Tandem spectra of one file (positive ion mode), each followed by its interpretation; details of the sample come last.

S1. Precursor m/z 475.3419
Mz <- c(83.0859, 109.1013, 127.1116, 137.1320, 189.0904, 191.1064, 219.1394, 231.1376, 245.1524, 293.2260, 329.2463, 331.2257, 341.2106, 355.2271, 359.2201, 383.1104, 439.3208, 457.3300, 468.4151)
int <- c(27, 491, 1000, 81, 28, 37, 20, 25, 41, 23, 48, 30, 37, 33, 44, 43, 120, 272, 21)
assignment <- c(NA, "C8H13+", "C8H15O+", "C10H17+", NA, NA, NA, NA, NA, NA, NA, NA, NA, NA, NA, NA, "C29H43O3+ (2 H2O lost)", NA, NA)
-> Ion formula C29H47O5+; adduct and structure open. Class: Steroids and steroid derivatives. Retention 362 s.

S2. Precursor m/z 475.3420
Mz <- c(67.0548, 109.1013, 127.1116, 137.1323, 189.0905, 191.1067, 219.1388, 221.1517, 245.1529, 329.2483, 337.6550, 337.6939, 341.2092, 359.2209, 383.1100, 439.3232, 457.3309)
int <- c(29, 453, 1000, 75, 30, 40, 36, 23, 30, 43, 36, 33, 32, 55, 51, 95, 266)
assignment <- c(NA, "C8H13+", "C8H15O+", "C10H17+", NA, NA, NA, NA, NA, "C22H33O2+", NA, NA, NA, "C22H31O4+", NA, "C29H43O3+ (2 H2O lost)", "C29H45O4+ (H2O lost)")
-> Ion formula C29H47O5+; adduct and structure open. Class: Steroids and steroid derivatives. Retention 361 s.

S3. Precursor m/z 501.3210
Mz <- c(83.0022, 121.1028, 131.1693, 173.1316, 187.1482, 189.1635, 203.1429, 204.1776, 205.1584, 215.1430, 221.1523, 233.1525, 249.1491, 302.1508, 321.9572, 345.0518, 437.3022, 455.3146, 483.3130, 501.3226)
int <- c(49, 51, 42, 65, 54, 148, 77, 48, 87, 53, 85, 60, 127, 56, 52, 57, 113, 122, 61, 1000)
assignment <- c(NA, NA, NA, NA, "C14H19+", "C14H21+", "C14H19O+", NA, "C14H21O+", "C15H19O+", NA, NA, "C15H21O3+", "C18H22O4+•", NA, NA, NA, "C29H43O4+ (CH2O2 lost)", "C30H43O5+ (H2O lost)", "precursor")
-> Ion formula C30H45O6+; adduct and structure open. Retention 361 s.

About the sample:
Organism: Aucuba japonica
MS platform: Orbitrap Fusion
Study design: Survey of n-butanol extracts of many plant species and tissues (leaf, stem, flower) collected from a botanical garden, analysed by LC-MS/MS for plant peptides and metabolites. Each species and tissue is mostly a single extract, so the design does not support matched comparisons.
Setting: botanical garden, adult live plants
Material: stem
Data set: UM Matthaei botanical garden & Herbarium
